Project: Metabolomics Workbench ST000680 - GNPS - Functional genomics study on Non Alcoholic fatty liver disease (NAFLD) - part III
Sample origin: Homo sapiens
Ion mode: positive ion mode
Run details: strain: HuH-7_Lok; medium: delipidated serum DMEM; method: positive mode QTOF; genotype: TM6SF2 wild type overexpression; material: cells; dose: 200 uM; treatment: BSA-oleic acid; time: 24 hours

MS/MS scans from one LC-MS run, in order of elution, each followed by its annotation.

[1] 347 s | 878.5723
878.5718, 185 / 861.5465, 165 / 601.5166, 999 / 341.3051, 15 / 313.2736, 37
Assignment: C45H85NO13P+; most likely C45H81O13P as [M+NH4]+. No structure assigned. Likely class: Glycerophospholipids.
Peak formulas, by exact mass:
878.5718 C45H85NO13P+ (precursor)
861.5465 C45H82O13P+ (NH3 lost)
601.5166 C39H69O4+

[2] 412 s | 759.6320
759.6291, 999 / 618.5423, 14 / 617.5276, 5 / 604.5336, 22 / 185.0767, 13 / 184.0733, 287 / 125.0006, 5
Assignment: Fragments are those of a sphingomyelin. Mass fits SM 38:1;O2, C43H87N2O6P, as [M+H]+.
Peak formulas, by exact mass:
759.6291 C43H88N2O6P+ (precursor)
184.0733 C5H15NO4P+

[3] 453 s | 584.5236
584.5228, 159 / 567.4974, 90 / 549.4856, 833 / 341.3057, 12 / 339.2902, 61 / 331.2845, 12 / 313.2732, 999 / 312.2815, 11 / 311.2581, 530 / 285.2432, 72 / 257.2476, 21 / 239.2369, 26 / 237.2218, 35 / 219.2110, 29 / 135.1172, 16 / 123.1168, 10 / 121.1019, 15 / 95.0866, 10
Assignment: Level 3: DG 16:0_16:1 | C35H66O5 | [M+NH4]+. Chain lengths come from the fragments; sn-positions and double-bond positions are open.
Peak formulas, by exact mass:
584.5228 C35H70NO5+ (precursor)
567.4974 C35H67O5+ (NH3 lost)
549.4856 C35H65O4+ (H2O + NH3 lost)
339.2902 C21H39O3+
313.2732 C19H37O3+
311.2581 C19H35O3+
285.2432 C17H33O3+

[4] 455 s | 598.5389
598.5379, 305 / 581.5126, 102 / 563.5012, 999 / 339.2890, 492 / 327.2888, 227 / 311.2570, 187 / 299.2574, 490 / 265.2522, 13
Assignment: diacylglycerol; DG 33:1; C36H68O5; [M+NH4]+.
Peak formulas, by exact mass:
598.5379 C36H72NO5+ (precursor)
581.5126 C36H69O5+ (NH3 lost)
563.5012 C36H67O4+ (H2O + NH3 lost)
339.2890 C21H39O3+
327.2888 C20H39O3+
311.2570 C19H35O3+
299.2574 C18H35O3+

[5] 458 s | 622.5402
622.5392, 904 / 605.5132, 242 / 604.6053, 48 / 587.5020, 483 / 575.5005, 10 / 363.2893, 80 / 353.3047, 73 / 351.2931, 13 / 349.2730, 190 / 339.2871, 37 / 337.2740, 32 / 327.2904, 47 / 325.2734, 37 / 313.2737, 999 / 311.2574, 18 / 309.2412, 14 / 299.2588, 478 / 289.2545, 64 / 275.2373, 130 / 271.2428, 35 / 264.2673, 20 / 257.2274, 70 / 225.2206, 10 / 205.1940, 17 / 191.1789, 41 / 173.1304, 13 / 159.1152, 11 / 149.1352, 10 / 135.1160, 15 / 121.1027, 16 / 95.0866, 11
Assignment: Fragments are those of a diacylglycerol. Mass fits DG 35:3, C38H68O5, as [M+NH4]+.
Peak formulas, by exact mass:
622.5392 C38H72NO5+ (precursor)
605.5132 C38H69O5+ (NH3 lost)
587.5020 C38H67O4+ (H2O + NH3 lost)
363.2893 C23H39O3+
353.3047 C22H41O3+
349.2730 C22H37O3+
327.2904 C20H39O3+
313.2737 C19H37O3+
299.2588 C18H35O3+
289.2545 C20H33O+
275.2373 C19H31O+
257.2274 C19H29+
191.1789 C14H23+

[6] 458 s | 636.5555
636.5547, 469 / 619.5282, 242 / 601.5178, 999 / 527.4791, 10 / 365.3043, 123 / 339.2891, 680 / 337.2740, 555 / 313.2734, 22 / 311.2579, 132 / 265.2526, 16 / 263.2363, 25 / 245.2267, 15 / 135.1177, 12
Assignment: Lipid: DG 18:1_18:2 (C39H70O5, [M+NH4]+).
Peak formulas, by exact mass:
636.5547 C39H74NO5+ (precursor)
619.5282 C39H71O5+ (NH3 lost)
601.5178 C39H69O4+ (H2O + NH3 lost)
365.3043 C23H41O3+
339.2891 C21H39O3+
337.2740 C21H37O3+
311.2579 C19H35O3+

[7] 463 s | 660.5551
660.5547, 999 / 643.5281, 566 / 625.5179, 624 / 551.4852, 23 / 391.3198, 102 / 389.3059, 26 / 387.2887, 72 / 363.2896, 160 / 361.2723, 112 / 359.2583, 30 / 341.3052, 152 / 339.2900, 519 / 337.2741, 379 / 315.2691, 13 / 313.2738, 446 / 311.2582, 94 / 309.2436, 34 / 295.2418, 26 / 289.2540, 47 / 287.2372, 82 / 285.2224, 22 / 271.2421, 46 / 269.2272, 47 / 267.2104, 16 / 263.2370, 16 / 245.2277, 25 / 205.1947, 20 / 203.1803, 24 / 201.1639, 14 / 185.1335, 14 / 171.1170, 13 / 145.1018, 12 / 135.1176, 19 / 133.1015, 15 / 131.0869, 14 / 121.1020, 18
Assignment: diacylglycerol; DG 38:5; C41H70O5; [M+NH4]+.
Peak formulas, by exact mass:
660.5547 C41H74NO5+ (precursor)
643.5281 C41H71O5+ (NH3 lost)
625.5179 C41H69O4+ (H2O + NH3 lost)
391.3198 C25H43O3+
389.3059 C25H41O3+
387.2887 C25H39O3+
363.2896 C23H39O3+
361.2723 C23H37O3+
359.2583 C23H35O3+
341.3052 C21H41O3+
339.2900 C21H39O3+
337.2741 C21H37O3+
313.2738 C19H37O3+
311.2582 C19H35O3+
309.2436 C19H33O3+
295.2418 C22H31+
289.2540 C20H33O+
287.2372 C20H31O+
271.2421 C20H31+
269.2272 C20H29+

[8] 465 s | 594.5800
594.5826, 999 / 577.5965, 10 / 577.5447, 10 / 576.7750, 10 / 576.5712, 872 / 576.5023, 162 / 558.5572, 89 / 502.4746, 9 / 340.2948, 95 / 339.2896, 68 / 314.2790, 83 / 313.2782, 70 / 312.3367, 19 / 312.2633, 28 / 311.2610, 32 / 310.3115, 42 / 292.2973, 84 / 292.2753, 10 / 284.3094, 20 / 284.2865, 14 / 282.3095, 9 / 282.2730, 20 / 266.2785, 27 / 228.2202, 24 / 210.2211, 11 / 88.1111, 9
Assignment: C38H76NO3+; most likely C38H75NO3 as [M+H]+. No structure assigned. Likely class: Sphingolipids.
Peak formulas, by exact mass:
594.5826 C38H76NO3+ (precursor)
576.5712 C38H74NO2+ (H2O lost)
558.5572 C38H72NO+ (2 H2O lost)
339.2896 C21H39O3+
310.3115 C20H40NO+

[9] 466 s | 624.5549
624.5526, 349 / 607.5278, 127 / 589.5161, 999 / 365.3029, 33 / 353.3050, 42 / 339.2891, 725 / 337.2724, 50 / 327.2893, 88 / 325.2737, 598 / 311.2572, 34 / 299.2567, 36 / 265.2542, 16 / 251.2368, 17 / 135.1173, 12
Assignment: [M+NH4]+ of DG 17:1_18:1, C38H70O5 (rule-based lipid annotation).
Peak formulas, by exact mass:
624.5526 C38H74NO5+ (precursor)
607.5278 C38H71O5+ (NH3 lost)
589.5161 C38H69O4+ (H2O + NH3 lost)
353.3050 C22H41O3+
339.2891 C21H39O3+
337.2724 C21H37O3+
327.2893 C20H39O3+
325.2737 C20H37O3+

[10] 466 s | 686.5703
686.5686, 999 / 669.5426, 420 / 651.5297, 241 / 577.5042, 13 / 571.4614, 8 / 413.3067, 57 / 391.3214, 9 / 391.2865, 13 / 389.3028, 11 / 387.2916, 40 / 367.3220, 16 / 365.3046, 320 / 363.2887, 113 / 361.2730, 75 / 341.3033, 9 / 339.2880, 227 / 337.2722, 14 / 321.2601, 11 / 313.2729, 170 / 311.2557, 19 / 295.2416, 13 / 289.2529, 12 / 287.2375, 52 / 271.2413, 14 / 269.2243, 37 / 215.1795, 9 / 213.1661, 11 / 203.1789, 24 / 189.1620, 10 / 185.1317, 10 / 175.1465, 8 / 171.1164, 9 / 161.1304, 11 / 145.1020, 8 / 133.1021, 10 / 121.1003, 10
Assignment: Level 3: DG 40:6 | C43H72O5 | [M+NH4]+.
Peak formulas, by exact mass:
686.5686 C43H76NO5+ (precursor)
669.5426 C43H73O5+ (NH3 lost)
413.3067 C27H41O3+
387.2916 C25H39O3+
365.3046 C23H41O3+
363.2887 C23H39O3+
361.2730 C23H37O3+
339.2880 C21H39O3+
313.2729 C19H37O3+
287.2375 C20H31O+
203.1789 C15H23+

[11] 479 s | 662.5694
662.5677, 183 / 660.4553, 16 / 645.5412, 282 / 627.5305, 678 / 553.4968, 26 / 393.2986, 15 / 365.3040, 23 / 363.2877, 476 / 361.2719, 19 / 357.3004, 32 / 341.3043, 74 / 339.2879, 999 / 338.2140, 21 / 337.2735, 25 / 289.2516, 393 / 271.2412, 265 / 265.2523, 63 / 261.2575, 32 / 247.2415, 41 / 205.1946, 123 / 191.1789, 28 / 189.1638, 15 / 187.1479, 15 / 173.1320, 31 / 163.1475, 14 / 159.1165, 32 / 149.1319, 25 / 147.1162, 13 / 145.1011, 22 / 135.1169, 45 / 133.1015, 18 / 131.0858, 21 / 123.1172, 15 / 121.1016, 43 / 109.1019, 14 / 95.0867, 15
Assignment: Fragments are those of a diacylglycerol. Mass fits DG 18:1_20:3, C41H72O5, as [M+NH4]+.
Peak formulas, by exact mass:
662.5677 C41H76NO5+ (precursor)
645.5412 C41H73O5+ (NH3 lost)
627.5305 C41H71O4+ (H2O + NH3 lost)
363.2877 C23H39O3+
341.3043 C21H41O3+
339.2879 C21H39O3+
289.2516 C20H33O+
271.2412 C20H31+
265.2523 C18H33O+
247.2415 C18H31+
205.1946 C15H25+
135.1169 C10H15+
121.1016 C9H13+

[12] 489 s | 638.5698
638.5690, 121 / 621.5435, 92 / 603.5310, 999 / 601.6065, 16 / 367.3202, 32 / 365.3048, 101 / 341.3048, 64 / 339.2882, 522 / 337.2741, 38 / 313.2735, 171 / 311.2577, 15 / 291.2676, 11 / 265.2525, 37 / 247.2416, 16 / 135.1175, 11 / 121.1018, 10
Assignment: Lipid: DG 18:1_18:1 (C39H72O5, [M+NH4]+).
Peak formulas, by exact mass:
638.5690 C39H76NO5+ (precursor)
621.5435 C39H73O5+ (NH3 lost)
603.5310 C39H71O4+ (H2O + NH3 lost)
365.3048 C23H41O3+
341.3048 C21H41O3+
339.2882 C21H39O3+
313.2735 C19H37O3+

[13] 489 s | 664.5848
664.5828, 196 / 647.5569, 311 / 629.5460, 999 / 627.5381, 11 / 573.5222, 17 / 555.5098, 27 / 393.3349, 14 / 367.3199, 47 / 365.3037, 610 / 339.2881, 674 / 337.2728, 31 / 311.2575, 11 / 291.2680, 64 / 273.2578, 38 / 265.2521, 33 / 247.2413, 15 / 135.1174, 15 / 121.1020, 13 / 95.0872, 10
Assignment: diacylglycerol; DG 18:1_20:2; C41H74O5; [M+NH4]+.
Peak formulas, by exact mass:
664.5828 C41H78NO5+ (precursor)
647.5569 C41H75O5+ (NH3 lost)
367.3199 C23H43O3+
365.3037 C23H41O3+
339.2881 C21H39O3+
291.2680 C20H35O+

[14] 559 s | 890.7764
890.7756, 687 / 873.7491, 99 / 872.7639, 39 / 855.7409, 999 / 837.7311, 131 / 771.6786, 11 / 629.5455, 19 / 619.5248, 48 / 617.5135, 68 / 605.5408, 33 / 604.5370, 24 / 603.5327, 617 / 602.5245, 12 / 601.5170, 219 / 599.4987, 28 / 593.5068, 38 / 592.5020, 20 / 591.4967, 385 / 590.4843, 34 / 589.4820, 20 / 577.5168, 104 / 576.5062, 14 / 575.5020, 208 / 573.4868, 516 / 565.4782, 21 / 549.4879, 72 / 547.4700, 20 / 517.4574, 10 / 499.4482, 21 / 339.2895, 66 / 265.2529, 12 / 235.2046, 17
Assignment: Best ion formula, uncertain: C55H104NO7+.
Peak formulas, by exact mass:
890.7756 C55H104NO7+ (precursor)
873.7491 C55H101O7+ (NH3 lost)
855.7409 C55H99O6+ (H2O + NH3 lost)
837.7311 C55H97O5+ (2 H2O + NH3 lost)
617.5135 C39H69O5+
603.5327 C39H71O4+
601.5170 C39H69O4+
591.4967 C37H67O5+
577.5168 C37H69O4+
575.5020 C37H67O4+
573.4868 C37H65O4+
549.4879 C35H65O4+
339.2895 C21H39O3+

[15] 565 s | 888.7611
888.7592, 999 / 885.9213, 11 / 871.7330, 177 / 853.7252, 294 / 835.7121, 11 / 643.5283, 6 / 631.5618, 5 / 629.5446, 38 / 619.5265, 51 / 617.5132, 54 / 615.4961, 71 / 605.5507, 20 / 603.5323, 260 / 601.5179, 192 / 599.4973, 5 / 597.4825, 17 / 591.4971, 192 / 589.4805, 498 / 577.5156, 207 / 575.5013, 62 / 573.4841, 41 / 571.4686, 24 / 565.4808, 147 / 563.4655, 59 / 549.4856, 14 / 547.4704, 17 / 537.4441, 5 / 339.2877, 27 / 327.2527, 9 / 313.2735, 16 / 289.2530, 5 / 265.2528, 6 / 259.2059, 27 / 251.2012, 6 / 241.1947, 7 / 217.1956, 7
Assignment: C55H102NO7+; most likely C55H98O7 as [M+NH4]+. No structure assigned. Likely class: Glycerolipids.
Peak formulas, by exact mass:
888.7592 C55H102NO7+ (precursor)
871.7330 C55H99O7+ (NH3 lost)
853.7252 C55H97O6+ (H2O + NH3 lost)
619.5265 C39H71O5+
617.5132 C39H69O5+
615.4961 C39H67O5+
605.5507 C39H73O4+
603.5323 C39H71O4+
601.5179 C39H69O4+
591.4971 C37H67O5+
589.4805 C37H65O5+
577.5156 C37H69O4+
575.5013 C37H67O4+
573.4841 C37H65O4+
571.4686 C37H63O4+
565.4808 C35H65O5+
563.4655 C35H63O5+
339.2877 C21H39O3+
259.2059 C18H27O+

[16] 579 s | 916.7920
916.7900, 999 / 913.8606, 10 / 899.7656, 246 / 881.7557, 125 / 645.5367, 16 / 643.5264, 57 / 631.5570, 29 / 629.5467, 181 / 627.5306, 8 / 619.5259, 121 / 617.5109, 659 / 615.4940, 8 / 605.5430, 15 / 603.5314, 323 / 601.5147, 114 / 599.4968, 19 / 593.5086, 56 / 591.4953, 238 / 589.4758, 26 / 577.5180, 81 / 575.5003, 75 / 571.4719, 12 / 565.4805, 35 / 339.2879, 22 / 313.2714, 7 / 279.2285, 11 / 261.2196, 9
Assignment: C57H106NO7+; most likely C57H102O7 as [M+NH4]+. No structure assigned. Likely class: Glycerolipids.
Peak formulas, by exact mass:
916.7900 C57H106NO7+ (precursor)
899.7656 C57H103O7+ (NH3 lost)
881.7557 C57H101O6+ (H2O + NH3 lost)
643.5264 C41H71O5+
629.5467 C41H73O4+
619.5259 C39H71O5+
617.5109 C39H69O5+
603.5314 C39H71O4+
591.4953 C37H67O5+
577.5180 C37H69O4+
575.5003 C37H67O4+
565.4805 C35H65O5+

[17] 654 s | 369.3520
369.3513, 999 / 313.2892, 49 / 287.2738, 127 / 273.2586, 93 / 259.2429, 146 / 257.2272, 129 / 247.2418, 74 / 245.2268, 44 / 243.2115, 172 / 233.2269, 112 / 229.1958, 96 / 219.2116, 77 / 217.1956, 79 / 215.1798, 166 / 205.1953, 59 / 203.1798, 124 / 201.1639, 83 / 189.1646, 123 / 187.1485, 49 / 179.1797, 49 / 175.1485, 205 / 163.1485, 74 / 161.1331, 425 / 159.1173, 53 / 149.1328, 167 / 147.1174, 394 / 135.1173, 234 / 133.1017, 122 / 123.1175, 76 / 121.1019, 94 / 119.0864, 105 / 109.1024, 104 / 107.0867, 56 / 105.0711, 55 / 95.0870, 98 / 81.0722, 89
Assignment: Ion formula C27H45+; adduct and structure open. Likely class: Steroids and steroid derivatives.
Peak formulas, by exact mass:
369.3513 C27H45+ (precursor)
313.2892 C23H37+ (C4H8 lost)
287.2738 C21H35+ (C6H10 lost)
273.2586 C20H33+ (C7H12 lost)
259.2429 C19H31+
257.2272 C19H29+
247.2418 C18H31+
245.2268 C18H29+
243.2115 C18H27+
233.2269 C17H29+
229.1958 C17H25+
219.2116 C16H27+
217.1956 C16H25+
215.1798 C16H23+
205.1953 C15H25+
203.1798 C15H23+
201.1639 C15H21+
189.1646 C14H21+
187.1485 C14H19+
179.1797 C13H23+
175.1485 C13H19+
163.1485 C12H19+
161.1331 C12H17+
159.1173 C12H15+
149.1328 C11H17+
147.1174 C11H15+
135.1173 C10H15+
133.1017 C10H13+
123.1175 C9H15+
121.1019 C9H13+
119.0864 C9H11+

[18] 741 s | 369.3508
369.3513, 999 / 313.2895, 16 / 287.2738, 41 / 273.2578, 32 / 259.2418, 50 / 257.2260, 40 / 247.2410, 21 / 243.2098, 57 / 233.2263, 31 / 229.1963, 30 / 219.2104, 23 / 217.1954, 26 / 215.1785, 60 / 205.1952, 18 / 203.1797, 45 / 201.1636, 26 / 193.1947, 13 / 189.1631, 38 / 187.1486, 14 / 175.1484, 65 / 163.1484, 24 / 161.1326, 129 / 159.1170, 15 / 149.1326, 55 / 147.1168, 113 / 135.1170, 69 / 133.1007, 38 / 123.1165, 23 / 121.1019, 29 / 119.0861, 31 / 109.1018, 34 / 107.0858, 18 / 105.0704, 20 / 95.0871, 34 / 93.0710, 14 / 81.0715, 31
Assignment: Ion formula C27H45+; adduct and structure open. Likely class: Steroids and steroid derivatives.
Peak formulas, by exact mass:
369.3513 C27H45+ (precursor)
313.2895 C23H37+ (C4H8 lost)
287.2738 C21H35+ (C6H10 lost)
273.2578 C20H33+ (C7H12 lost)
259.2418 C19H31+
257.2260 C19H29+
247.2410 C18H31+
243.2098 C18H27+
233.2263 C17H29+
229.1963 C17H25+
219.2104 C16H27+
217.1954 C16H25+
215.1785 C16H23+
205.1952 C15H25+
203.1797 C15H23+
201.1636 C15H21+
193.1947 C14H25+
189.1631 C14H21+
187.1486 C14H19+
175.1484 C13H19+
163.1484 C12H19+
161.1326 C12H17+
159.1170 C12H15+
149.1326 C11H17+
147.1168 C11H15+
135.1170 C10H15+
133.1007 C10H13+
123.1165 C9H15+
121.1019 C9H13+
119.0861 C9H11+
109.1018 C8H13+
107.0858 C8H11+
105.0704 C8H9+
